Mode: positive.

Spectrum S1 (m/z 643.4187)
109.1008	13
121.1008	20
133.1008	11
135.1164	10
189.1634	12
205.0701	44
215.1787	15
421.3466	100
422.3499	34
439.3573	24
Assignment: Ion formula C38H59O8+; adduct and structure open. tR 11.4 min.
Peaks: 109.1008 C8H13+; 121.1008 C9H13+; 133.1008 C10H13+; 135.1164 C10H15+; 189.1634 C14H21+; 205.0701 C8H13O6+; 215.1787 C16H23+; 421.3466 C30H45O+; 439.3573 C30H47O2+

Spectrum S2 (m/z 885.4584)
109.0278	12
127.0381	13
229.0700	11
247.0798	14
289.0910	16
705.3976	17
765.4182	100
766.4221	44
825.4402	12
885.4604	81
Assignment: C46H70NaO15+; most likely C46H70O15 as [M+Na]+. No structure assigned. tR 11.5 min.
Peaks: 109.0278 C6H5O2+; 127.0381 C6H7O3+; 229.0700 C10H13O6+; 247.0798 C10H15O7+; 289.0910 C12H17O8+; 705.3976 C40H58NaO9+; 885.4604 C46H70NaO15+ (precursor)

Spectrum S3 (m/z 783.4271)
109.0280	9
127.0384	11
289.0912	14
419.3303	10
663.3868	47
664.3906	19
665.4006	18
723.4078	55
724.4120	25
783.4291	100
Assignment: C42H64NaO12+; most likely C42H64O12 as [M+Na]+. No structure assigned. tR 11.6 min.
Peaks: 109.0280 C6H5O2+; 127.0384 C6H7O3+; 289.0912 C12H17O8+; 419.3303 C30H43O+; 783.4291 C42H64NaO12+ (precursor)

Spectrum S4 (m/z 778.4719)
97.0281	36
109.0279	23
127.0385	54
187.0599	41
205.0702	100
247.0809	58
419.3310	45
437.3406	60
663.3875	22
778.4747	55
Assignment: C42H68NO12+; most likely C42H64O12 as [M+NH4]+. No structure assigned. tR 11.6 min.
Peaks: 97.0281 C5H5O2+; 109.0279 C6H5O2+; 127.0385 C6H7O3+; 187.0599 C8H11O5+; 205.0702 C8H13O6+; 247.0809 C10H15O7+; 419.3310 C30H43O+; 437.3406 C30H45O2+; 663.3875 C40H55O8+; 778.4747 C42H68NO12+ (precursor)

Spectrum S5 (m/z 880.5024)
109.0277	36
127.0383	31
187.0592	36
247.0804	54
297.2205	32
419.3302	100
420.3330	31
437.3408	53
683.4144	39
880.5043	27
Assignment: C46H74NO15+; most likely C46H70O15 as [M+NH4]+. No structure assigned. tR 11.7 min.
Peaks: 109.0277 C6H5O2+; 127.0383 C6H7O3+; 187.0592 C8H11O5+; 247.0804 C10H15O7+; 297.2205 C21H29O+; 419.3302 C30H43O+; 437.3408 C30H45O2+; 683.4144 C40H59O9+; 880.5043 C46H74NO15+ (precursor)

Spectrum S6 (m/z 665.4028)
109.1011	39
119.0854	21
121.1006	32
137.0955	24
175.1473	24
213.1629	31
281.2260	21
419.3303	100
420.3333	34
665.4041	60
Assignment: Ion formula C40H57O8+; adduct and structure open. tR 11.7 min.
Peaks: 109.1011 C8H13+; 119.0854 C9H11+; 121.1006 C9H13+; 137.0955 C9H13O+; 175.1473 C13H19+; 213.1629 C16H21+; 281.2260 C21H29+; 419.3303 C30H43O+; 665.4041 C40H57O8+ (precursor)

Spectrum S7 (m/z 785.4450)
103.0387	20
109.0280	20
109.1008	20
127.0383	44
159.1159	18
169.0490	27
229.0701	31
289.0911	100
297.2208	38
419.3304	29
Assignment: Ion formula C44H65O12+; adduct and structure open. tR 11.9 min.
Peaks: 103.0387 C4H7O3+; 109.0280 C6H5O2+; 109.1008 C8H13+; 127.0383 C6H7O3+; 159.1159 C12H15+; 169.0490 C8H9O4+; 229.0701 C10H13O6+; 289.0911 C12H17O8+; 297.2208 C21H29O+; 419.3304 C30H43O+

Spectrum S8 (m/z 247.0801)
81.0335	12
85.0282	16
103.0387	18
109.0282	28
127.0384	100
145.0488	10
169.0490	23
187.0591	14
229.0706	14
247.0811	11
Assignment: Ion formula C10H15O7+; adduct and structure open. tR 11.9 min.
Peaks: 81.0335 C5H5O+; 85.0282 C4H5O2+; 103.0387 C4H7O3+; 109.0282 C6H5O2+; 127.0384 C6H7O3+; 145.0488 C6H9O4+; 169.0490 C8H9O4+; 187.0591 C8H11O5+; 229.0706 C10H13O6+; 247.0811 C10H15O7+ (precursor)

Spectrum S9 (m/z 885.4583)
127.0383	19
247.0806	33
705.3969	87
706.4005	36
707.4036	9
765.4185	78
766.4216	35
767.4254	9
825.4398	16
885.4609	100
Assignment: C46H70NaO15+; most likely C46H70O15 as [M+Na]+. No structure assigned. tR 12.1 min.
Peaks: 127.0383 C6H7O3+; 247.0806 C10H15O7+; 705.3969 C40H58NaO9+; 885.4609 C46H70NaO15+ (precursor)

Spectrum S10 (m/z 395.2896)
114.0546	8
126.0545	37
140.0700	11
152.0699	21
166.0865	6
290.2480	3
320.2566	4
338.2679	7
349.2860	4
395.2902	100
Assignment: Ion formula C22H39N2O4+; adduct and structure open. tR 12.1 min.
Peaks: 114.0546 C5H8NO2+; 126.0545 C6H8NO2+; 140.0700 C7H10NO2+; 152.0699 C8H10NO2+; 166.0865 C9H12NO2+; 290.2480 C19H32NO+; 320.2566 C20H34NO2+; 338.2679 C20H36NO3+; 395.2902 C22H39N2O4+ (precursor)

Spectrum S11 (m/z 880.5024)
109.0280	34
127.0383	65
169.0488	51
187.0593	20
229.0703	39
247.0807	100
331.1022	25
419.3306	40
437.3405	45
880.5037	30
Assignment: C46H74NO15+; most likely C46H70O15 as [M+NH4]+. No structure assigned. Likely class: Prenol lipids. tR 12.2 min.
Peaks: 109.0280 C6H5O2+; 127.0383 C6H7O3+; 169.0488 C8H9O4+; 187.0593 C8H11O5+; 229.0703 C10H13O6+; 247.0807 C10H15O7+; 331.1022 C14H19O9+; 419.3306 C30H43O+; 437.3405 C30H45O2+; 880.5037 C46H74NO15+ (precursor)

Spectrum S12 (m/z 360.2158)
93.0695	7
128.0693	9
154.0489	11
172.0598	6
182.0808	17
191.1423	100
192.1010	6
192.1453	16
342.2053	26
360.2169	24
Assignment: Ion formula C21H30NO4+; adduct and structure open. tR 12.3 min.
Peaks: 93.0695 C7H9+; 128.0693 C6H10NO2+; 154.0489 C7H8NO3+; 172.0598 C7H10NO4+; 182.0808 C9H12NO3+; 191.1423 C13H19O+; 192.1010 C11H14NO2+; 342.2053 C21H28NO3+; 360.2169 C21H30NO4+ (precursor)

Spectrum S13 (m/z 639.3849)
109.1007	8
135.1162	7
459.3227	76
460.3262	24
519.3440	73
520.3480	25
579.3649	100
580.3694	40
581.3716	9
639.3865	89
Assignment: C36H56NaO8+; most likely C36H56O8 as [M+Na]+. No structure assigned. tR 12.3 min.
Peaks: 109.1007 C8H13+; 135.1162 C10H15+; 459.3227 C30H44NaO2+; 579.3649 C34H52NaO6+; 639.3865 C36H56NaO8+ (precursor)

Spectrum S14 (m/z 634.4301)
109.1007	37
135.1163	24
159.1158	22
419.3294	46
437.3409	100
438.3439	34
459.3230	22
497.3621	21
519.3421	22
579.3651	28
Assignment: C36H60NO8+; most likely C36H56O8 as [M+NH4]+. No structure assigned. tR 12.3 min.
Peaks: 109.1007 C8H13+; 135.1163 C10H15+; 159.1158 C12H15+; 437.3409 C30H45O2+; 497.3621 C32H49O4+

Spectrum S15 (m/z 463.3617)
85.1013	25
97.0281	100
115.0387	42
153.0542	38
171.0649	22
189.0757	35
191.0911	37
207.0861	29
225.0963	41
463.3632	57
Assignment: C25H51O7+; most likely C25H50O7 as [M+H]+. No structure assigned. tR 12.6 min.
Chance of each structure for C25H50O7 [M+H]+: 26% sacrotride A, CCCCCCC(C)CCCCCCCCCOCC(O)COC1C(O)C(O)C(O)C1O; 13% CC(C)CCCCCCCCCCCCCCOCC(O)COC1C(O)C(O)C(O)C1O; 61% something else
Peaks: 85.1013 C6H13+; 97.0281 C5H5O2+; 115.0387 C5H7O3+; 153.0542 C8H9O3+; 171.0649 C8H11O4+; 189.0757 C8H13O5+; 191.0911 C8H15O5+; 207.0861 C8H15O6+; 225.0963 C8H17O7+; 463.3632 C25H51O7+ (precursor)

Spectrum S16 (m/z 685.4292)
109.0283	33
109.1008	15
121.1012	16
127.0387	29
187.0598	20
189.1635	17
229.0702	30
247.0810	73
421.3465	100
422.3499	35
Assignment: Ion formula C40H61O9+; adduct and structure open. tR 12.6 min.
Peaks: 109.0283 C6H5O2+; 109.1008 C8H13+; 121.1012 C9H13+; 127.0387 C6H7O3+; 187.0598 C8H11O5+; 189.1635 C14H21+; 229.0702 C10H13O6+; 247.0810 C10H15O7+; 421.3465 C30H45O+

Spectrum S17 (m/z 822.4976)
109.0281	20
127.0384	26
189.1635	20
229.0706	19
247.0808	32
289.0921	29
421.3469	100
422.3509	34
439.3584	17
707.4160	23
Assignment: C44H72NO13+; most likely C44H68O13 as [M+NH4]+. No structure assigned. Likely class: Prenol lipids. tR 12.6 min.
Peaks: 109.0281 C6H5O2+; 127.0384 C6H7O3+; 189.1635 C14H21+; 229.0706 C10H13O6+; 247.0808 C10H15O7+; 289.0921 C12H17O8+; 421.3469 C30H45O+; 707.4160 C42H59O9+

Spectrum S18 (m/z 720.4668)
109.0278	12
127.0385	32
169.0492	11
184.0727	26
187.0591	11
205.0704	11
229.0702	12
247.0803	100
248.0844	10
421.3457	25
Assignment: C40H66NO10+; most likely C40H62O10 as [M+NH4]+. No structure assigned. tR 12.7 min.
Peaks: 109.0278 C6H5O2+; 127.0385 C6H7O3+; 169.0492 C8H9O4+; 184.0727 C9H12O4+•; 187.0591 C8H11O5+; 205.0704 C8H13O6+; 229.0702 C10H13O6+; 247.0803 C10H15O7+; 421.3457 C30H45O+

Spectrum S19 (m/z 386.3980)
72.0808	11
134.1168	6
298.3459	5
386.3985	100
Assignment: Ion formula C24H52NO2+; adduct and structure open. tR 12.7 min.
Peaks: 72.0808 C4H10N+; 134.1168 C6H16NO2+; 298.3459 C20H44N+; 386.3985 C24H52NO2+ (precursor)

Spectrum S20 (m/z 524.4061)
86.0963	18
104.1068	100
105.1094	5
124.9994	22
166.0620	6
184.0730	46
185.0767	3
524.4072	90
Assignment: Ion formula C27H59NO6P+; adduct and structure open. tR 12.8 min.
Peaks: 86.0963 C5H12N+; 104.1068 C5H14NO+; 124.9994 C2H6O4P+; 166.0620 C5H13NO3P+; 184.0730 C5H15NO4P+; 524.4072 C27H59NO6P+ (precursor)

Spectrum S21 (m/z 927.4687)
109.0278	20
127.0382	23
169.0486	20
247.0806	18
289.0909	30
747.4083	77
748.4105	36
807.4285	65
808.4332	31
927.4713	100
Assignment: C48H72NaO16+; most likely C48H72O16 as [M+Na]+. No structure assigned. tR 12.9 min.
Peaks: 109.0278 C6H5O2+; 127.0382 C6H7O3+; 169.0486 C8H9O4+; 247.0806 C10H15O7+; 289.0909 C12H17O8+; 747.4083 C42H60NaO10+; 927.4713 C48H72NaO16+ (precursor)

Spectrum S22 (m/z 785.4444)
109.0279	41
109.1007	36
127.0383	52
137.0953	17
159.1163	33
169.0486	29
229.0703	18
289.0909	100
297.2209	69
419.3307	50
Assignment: Ion formula C44H65O12+; adduct and structure open. tR 12.9 min.
Peaks: 109.0279 C6H5O2+; 109.1007 C8H13+; 127.0383 C6H7O3+; 137.0953 C9H13O+; 159.1163 C12H15+; 169.0486 C8H9O4+; 229.0703 C10H13O6+; 289.0909 C12H17O8+; 297.2209 C21H29O+; 419.3307 C30H43O+

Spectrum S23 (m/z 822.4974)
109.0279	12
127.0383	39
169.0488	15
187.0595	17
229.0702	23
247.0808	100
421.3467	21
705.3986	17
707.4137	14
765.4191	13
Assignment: C44H72NO13+; most likely C44H68O13 as [M+NH4]+. No structure assigned. tR 13.0 min.
Peaks: 109.0279 C6H5O2+; 127.0383 C6H7O3+; 169.0488 C8H9O4+; 187.0595 C8H11O5+; 229.0702 C10H13O6+; 247.0808 C10H15O7+; 421.3467 C30H45O+; 705.3986 C42H57O9+; 707.4137 C42H59O9+

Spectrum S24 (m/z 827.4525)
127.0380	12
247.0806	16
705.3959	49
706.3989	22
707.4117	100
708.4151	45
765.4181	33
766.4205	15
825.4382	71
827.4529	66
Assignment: C44H68NaO13+; most likely C44H68O13 as [M+Na]+. No structure assigned. tR 13.0 min.
Peaks: 127.0380 C6H7O3+; 247.0806 C10H15O7+; 827.4529 C44H68NaO13+ (precursor)

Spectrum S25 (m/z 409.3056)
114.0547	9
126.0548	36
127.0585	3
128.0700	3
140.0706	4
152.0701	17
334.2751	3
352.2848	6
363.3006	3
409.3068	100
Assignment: Ion formula C23H41N2O4+; adduct and structure open. tR 13.2 min.
Peaks: 114.0547 C5H8NO2+; 126.0548 C6H8NO2+; 128.0700 C6H10NO2+; 140.0706 C7H10NO2+; 152.0701 C8H10NO2+; 352.2848 C21H38NO3+; 363.3006 C22H39N2O2+; 409.3068 C23H41N2O4+ (precursor)

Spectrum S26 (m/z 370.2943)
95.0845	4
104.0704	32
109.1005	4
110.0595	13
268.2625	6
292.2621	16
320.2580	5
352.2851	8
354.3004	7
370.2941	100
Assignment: Ion formula C21H40NO4+; adduct and structure open. tR 13.3 min.
Peaks: 95.0845 C7H11+; 104.0704 C4H10NO2+; 109.1005 C8H13+; 110.0595 C6H8NO+; 268.2625 C17H34NO+; 292.2621 C19H34NO+; 320.2580 C20H34NO2+; 352.2851 C21H38NO3+; 370.2941 C21H40NO4+ (precursor)

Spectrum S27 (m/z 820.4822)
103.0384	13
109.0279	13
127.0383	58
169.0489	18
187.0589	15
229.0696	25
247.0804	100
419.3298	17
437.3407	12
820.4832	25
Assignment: C44H70NO13+; most likely C44H66O13 as [M+NH4]+. No structure assigned. tR 13.3 min.
Peaks: 103.0384 C4H7O3+; 109.0279 C6H5O2+; 127.0383 C6H7O3+; 169.0489 C8H9O4+; 187.0589 C8H11O5+; 229.0696 C10H13O6+; 247.0804 C10H15O7+; 419.3298 C30H43O+; 437.3407 C30H45O2+; 820.4832 C44H70NO13+ (precursor)

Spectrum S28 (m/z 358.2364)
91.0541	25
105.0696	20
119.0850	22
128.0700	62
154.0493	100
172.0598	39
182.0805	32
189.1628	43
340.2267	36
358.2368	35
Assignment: C22H32NO3+; most likely C22H31NO3 as [M+H]+. No structure assigned. tR 13.8 min.
Peaks: 91.0541 C7H7+; 105.0696 C8H9+; 119.0850 C9H11+; 128.0700 C6H10NO2+; 154.0493 C7H8NO3+; 182.0805 C9H12NO3+; 189.1628 C14H21+; 340.2267 C22H30NO2+; 358.2368 C22H32NO3+ (precursor)

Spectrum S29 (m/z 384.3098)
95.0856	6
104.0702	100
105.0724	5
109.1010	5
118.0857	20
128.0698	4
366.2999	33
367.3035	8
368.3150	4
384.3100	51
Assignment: Ion formula C22H42NO4+; adduct and structure open. tR 13.9 min.
Peaks: 95.0856 C7H11+; 104.0702 C4H10NO2+; 109.1010 C8H13+; 118.0857 C5H12NO2+; 128.0698 C6H10NO2+; 366.2999 C22H40NO3+; 384.3100 C22H42NO4+ (precursor)

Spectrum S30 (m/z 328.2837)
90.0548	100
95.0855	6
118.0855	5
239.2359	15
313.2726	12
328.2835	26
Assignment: C19H38NO3+; most likely C19H37NO3 as [M+H]+. No structure assigned. tR 14.0 min.
Chance of each structure for C19H37NO3 [M+H]+: 19% Ala-C16:0, CCCCCCCCCCCCCCCC(=O)NC(C)C(=O)O; 81% something else
Peaks: 90.0548 C3H8NO2+; 95.0855 C7H11+; 118.0855 C5H12NO2+; 239.2359 C16H31O+; 328.2835 C19H38NO3+ (precursor)

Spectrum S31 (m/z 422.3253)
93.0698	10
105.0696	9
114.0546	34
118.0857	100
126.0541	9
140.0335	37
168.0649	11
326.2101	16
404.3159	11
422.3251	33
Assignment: Ion formula C25H44NO4+; adduct and structure open. tR 14.1 min.
Peaks: 93.0698 C7H9+; 105.0696 C8H9+; 114.0546 C5H8NO2+; 118.0857 C5H12NO2+; 126.0541 C6H8NO2+; 140.0335 C6H6NO3+; 168.0649 C8H10NO3+; 404.3159 C25H42NO3+; 422.3251 C25H44NO4+ (precursor)

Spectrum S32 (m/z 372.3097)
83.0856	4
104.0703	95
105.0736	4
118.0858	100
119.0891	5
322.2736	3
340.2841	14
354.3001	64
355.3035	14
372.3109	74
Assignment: Ion formula C21H42NO4+; adduct and structure open. Likely class: Carboxylic acids and derivatives. tR 14.1 min.
Peaks: 104.0703 C4H10NO2+; 118.0858 C5H12NO2+; 340.2841 C20H38NO3+; 354.3001 C21H40NO3+; 372.3109 C21H42NO4+ (precursor)

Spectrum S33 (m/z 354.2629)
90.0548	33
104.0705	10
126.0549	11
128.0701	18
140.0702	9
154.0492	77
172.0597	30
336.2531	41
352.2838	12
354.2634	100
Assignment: C20H36NO4+; most likely C20H35NO4 as [M+H]+. No structure assigned. tR 14.2 min.
Peaks: 90.0548 C3H8NO2+; 104.0705 C4H10NO2+; 126.0549 C6H8NO2+; 128.0701 C6H10NO2+; 140.0702 C7H10NO2+; 154.0492 C7H8NO3+; 172.0597 C7H10NO4+; 336.2531 C20H34NO3+; 354.2634 C20H36NO4+ (precursor)

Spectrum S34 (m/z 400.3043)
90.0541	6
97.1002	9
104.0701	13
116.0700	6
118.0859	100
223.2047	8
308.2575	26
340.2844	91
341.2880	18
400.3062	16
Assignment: Ion formula C22H42NO5+; adduct and structure open. tR 14.2 min.
Peaks: 90.0541 C3H8NO2+; 97.1002 C7H13+; 104.0701 C4H10NO2+; 116.0700 C5H10NO2+; 118.0859 C5H12NO2+; 223.2047 C15H27O+; 308.2575 C19H34NO2+; 340.2844 C20H38NO3+; 400.3062 C22H42NO5+ (precursor)

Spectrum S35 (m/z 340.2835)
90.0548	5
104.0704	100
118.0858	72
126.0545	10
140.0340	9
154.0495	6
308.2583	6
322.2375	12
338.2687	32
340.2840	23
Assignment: C20H38NO3+; most likely C20H37NO3 as [M+H]+. No structure assigned. tR 14.2 min.
Peaks: 90.0548 C3H8NO2+; 104.0704 C4H10NO2+; 118.0858 C5H12NO2+; 126.0545 C6H8NO2+; 308.2583 C19H34NO2+; 340.2840 C20H38NO3+ (precursor)

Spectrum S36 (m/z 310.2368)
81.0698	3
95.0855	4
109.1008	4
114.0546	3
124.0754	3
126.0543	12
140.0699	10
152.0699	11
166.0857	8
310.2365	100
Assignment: C18H31NO3, [M+H]+: CCCCCCCCCCCC(=O)c1c(O)c(C)n(C)c1O or an isomer (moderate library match). The spectrum does not place double bonds or branches. tR 14.3 min.
Peaks: 81.0698 C6H9+; 95.0855 C7H11+; 109.1008 C8H13+; 124.0754 C7H10NO+; 126.0543 C6H8NO2+; 140.0699 C7H10NO2+; 152.0699 C8H10NO2+; 166.0857 C9H12NO2+; 310.2365 C18H32NO3+ (precursor)

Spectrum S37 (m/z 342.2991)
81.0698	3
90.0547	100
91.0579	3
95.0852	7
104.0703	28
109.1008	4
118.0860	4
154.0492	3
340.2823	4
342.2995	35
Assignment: Ion formula C20H40NO3+; adduct and structure open. tR 14.4 min.
Peaks: 90.0547 C3H8NO2+; 95.0852 C7H11+; 104.0703 C4H10NO2+; 118.0860 C5H12NO2+; 342.2995 C20H40NO3+ (precursor)

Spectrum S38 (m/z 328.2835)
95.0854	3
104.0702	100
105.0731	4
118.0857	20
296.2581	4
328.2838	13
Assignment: C19H38NO3+; most likely C19H37NO3 as [M+H]+. No structure assigned. tR 14.4 min.
Peaks: 104.0702 C4H10NO2+; 118.0857 C5H12NO2+; 296.2581 C18H34NO2+; 328.2838 C19H38NO3+ (precursor)

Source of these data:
Sample origin: Melophlus (sponge)
Sample: method: C18 reversed phase, positive ESI, Bruker ImpactII Qq-TOF; extract: dichloromethane-methanol (1:1); material: frozen sponge tissue; setting: Guam
Project: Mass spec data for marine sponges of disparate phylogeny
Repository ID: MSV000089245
